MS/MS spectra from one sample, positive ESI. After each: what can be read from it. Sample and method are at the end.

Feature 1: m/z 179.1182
70.065 : 4 <C4H8N+>,
73.029 : 1,
82.065 : 2 <C5H8N+ loss of C5H7NO>,
84.081 : 1 <C5H10N+ loss of C5H5NO>,
105.034 : 6 <C7H5O+ loss of C3H10N2>,
111.092 : 11 <C6H11N2+ loss of C4H4O>,
120.081 : 2 <C8H10N+ loss of C2H5NO>,
134.060 : 1 <C8H8NO+ loss of C2H7N>,
137.072 : 1 <C7H9N2O+ loss of C3H6>,
138.055 : 2,
149.072 : 1 <C8H9N2O+ loss of C2H6>,
151.087 : 3 <C8H11N2O+ loss of C2H4>,
152.071 : 1,
160.076 : 2,
161.071 : 1,
161.107 : 1 <C10H13N2+ loss of H2O>,
162.054 : 1,
179.118 : 100 <C10H15N2O+ (precursor)>
Interpretation: Ion formula C10H15N2O+; adduct and structure open. (p = 0.99). tR 1.0 min.

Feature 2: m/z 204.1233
66.087 : 2,
81.070 : 10 <C6H9+>,
99.081 : 2,
109.065 : 100 <C7H9O+ loss of C2H9NO3>,
110.069 : 4,
111.044 : 8 <C6H7O2+ loss of C3H11NO2>,
120.031 : 2,
123.081 : 18,
127.075 : 5 <C7H11O2+ loss of C2H7NO2>,
135.093 : 3,
141.091 : 12 <C8H13O2+ loss of CH5NO2>,
169.086 : 79 <C9H13O3+ loss of H2O + NH3>,
170.089 : 4,
183.156 : 3
Interpretation: C9H18NO4+; most likely C9H14O4 as [M+NH4]+. No structure assigned. Class: Lactones. (p = 0.98). tR 1.1 min.
Candidates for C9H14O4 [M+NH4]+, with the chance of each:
  3-(2,2-dimethyl-5-oxooxolan-3-yl)propanoic acid, CC1(C)OC(=O)CC1CCC(=O)O: 6%
  3-hydroxy-5,5-dimethyl-3-(2-oxopropyl)oxolan-2-one, CC(=O)CC1(O)CC(C)(C)OC1=O: 4%
  not listed: 90%

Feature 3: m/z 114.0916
55.018 : 7 <C3H3O+ loss of C3H9N>,
55.055 : 10 <C4H7+ loss of C2H5NO>,
56.050 : 5 <C3H6N+ loss of C3H6O>,
57.034 : 16 <C3H5O+ loss of C3H7N>,
57.070 : 100 <C4H9+ loss of C2H3NO>,
69.070 : 22 <C5H9+ loss of CH3NO>,
70.065 : 32 <C4H8N+ loss of C2H4O>,
70.074 : 6,
71.049 : 8 <C4H7O+ loss of C2H5N>,
72.081 : 16 <C4H10N+ loss of C2H2O>,
74.060 : 12 <C3H8NO+ loss of C3H4>,
75.044 : 5,
80.058 : 10,
87.068 : 7,
97.065 : 30 <C6H9O+ loss of NH3>,
97.084 : 5,
98.060 : 7 <C5H8NO+ loss of CH4>,
98.097 : 21
Interpretation: Ion formula C6H12NO+; adduct and structure open. (p = 0.97). tR 1.1 min.

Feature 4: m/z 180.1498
70.065 : 11 <C4H8N+>,
84.045 : 9,
94.065 : 3 <C6H8N+ loss of C4H10N2>,
111.092 : 74 <C6H11N2+ loss of C4H7N>,
128.857 : 2,
180.150 : 100 <C10H18N3+ (precursor)>
Interpretation: Ion formula C10H18N3+; adduct and structure open. (p = 0.99). tR 0.9 min.

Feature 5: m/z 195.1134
70.065 : 36 <C4H8N+>,
98.060 : 5 <C5H8NO+ loss of C5H7NO>,
112.087 : 10,
124.027 : 2,
138.092 : 3 <C8H12NO+ loss of C2H3NO>,
149.071 : 5 <C8H9N2O+ loss of C2H6O>,
149.107 : 5 <C9H13N2+ loss of CH2O2>,
150.092 : 9 <C9H12NO+ loss of CH3NO>,
151.087 : 3 <C8H11N2O+ loss of C2H4O>,
163.123 : 6,
177.103 : 6 <C10H13N2O+ loss of H2O>,
178.086 : 21 <C10H12NO2+ loss of NH3>,
195.113 : 100 <C10H15N2O2+ (precursor)>
Interpretation: C10H15N2O2+; most likely C10H14N2O2 as [M+H]+. No structure assigned. (p = 0.85). tR 0.9 min.
Candidates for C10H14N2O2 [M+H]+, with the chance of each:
  O=C1C2CCCN2C(=O)C2CCCN12: 47%
  C=CCC1NC(=O)C2CCCN2C1=O: 4%
  O=C1NC2(CCC2)C(=O)N2CCCC12: 3%
  not listed: 46%

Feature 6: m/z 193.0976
68.050 : 2 <C4H6N+>,
70.065 : 2 <C4H8N+>,
98.060 : 2,
99.044 : 2,
101.071 : 2,
114.055 : 3 <C5H8NO2+ loss of C5H5N>,
134.096 : 2,
135.044 : 2,
137.108 : 11 <C8H13N2+ loss of C2O2>,
148.076 : 2,
149.071 : 4 <C8H9N2O+ loss of C2H4O>,
151.086 : 2,
162.091 : 2,
165.103 : 58 <C9H13N2O+ loss of CO>,
175.087 : 4 <C10H11N2O+ loss of H2O>,
176.071 : 2 <C10H10NO2+ loss of NH3>,
176.106 : 9,
193.098 : 100 <C10H13N2O2+ (precursor)>
Interpretation: Tentative composition C10H13N2O2+. (p = 0.86). tR 1.1 min.
Candidates, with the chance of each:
  O=C1C2CCCN2C(=O)C2=CCCN12 as [M+H]+ (in silico): 13%
  Pelopurin A, O=C1C2CCCN2C(=O)C2(O)CCCN12 as [M+H-H2O]+: 4%
  not listed: 83%

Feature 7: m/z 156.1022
70.065 : 10 <C4H8N+ loss of C4H6O2>,
72.081 : 14 <C4H10N+ loss of C4H4O2>,
82.065 : 8 <C5H8N+ loss of C3H6O2>,
86.097 : 79 <C5H12N+ loss of C3H2O2>,
88.076 : 10 <C4H10NO+ loss of C4H4O>,
95.086 : 11 <C7H11+ loss of CH3NO2>,
96.081 : 9 <C6H10N+ loss of C2H4O2>,
97.065 : 17 <C6H9O+ loss of C2H5NO>,
98.060 : 18 <C5H8NO+ loss of C3H6O>,
99.044 : 8 <C5H7O2+ loss of C3H7N>,
110.060 : 8 <C6H8NO+ loss of C2H6O>,
114.055 : 9 <C5H8NO2+ loss of C3H6>,
114.092 : 34 <C6H12NO+ loss of C2H2O>,
124.076 : 49 <C7H10NO+ loss of CH4O>,
125.071 : 16,
128.118 : 13,
138.092 : 48 <C8H12NO+ loss of H2O>,
156.102 : 100 <C8H14NO2+ (precursor)>
Interpretation: Ion formula C8H14NO2+; adduct and structure open. (p = 1.00). tR 1.0 min.

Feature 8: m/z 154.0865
55.018 : 23 <C3H3O+ loss of C5H9NO>,
56.050 : 11 <C3H6N+ loss of C5H6O2>,
70.065 : 45 <C4H8N+ loss of C4H4O2>,
84.081 : 82 <C5H10N+ loss of C3H2O2>,
93.070 : 8 <C7H9+ loss of CH3NO2>,
94.029 : 30 <C5H4NO+ loss of C3H8O>,
94.065 : 10 <C6H8N+ loss of C2H4O2>,
97.065 : 8 <C6H9O+ loss of C2H3NO>,
99.092 : 47,
100.076 : 12 <C5H10NO+ loss of C3H2O>,
100.095 : 9,
111.081 : 16 <C7H11O+ loss of HNCO>,
111.092 : 11,
112.076 : 14 <C6H10NO+ loss of C2H2O>,
125.071 : 20,
126.092 : 18 <C7H12NO+ loss of CO>,
136.076 : 13 <C8H10NO+ loss of H2O>,
154.087 : 100 <C8H12NO2+ (precursor)>
Interpretation: Ion formula C8H12NO2+; adduct and structure open. (p = 0.99). tR 1.0 min.

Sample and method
Sample origin: Homo sapiens
Acquired on: Q Exactive
Sample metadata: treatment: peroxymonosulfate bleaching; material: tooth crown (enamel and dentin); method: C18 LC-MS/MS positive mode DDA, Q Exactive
Study: phase 3 300 human teeth samples
MassIVE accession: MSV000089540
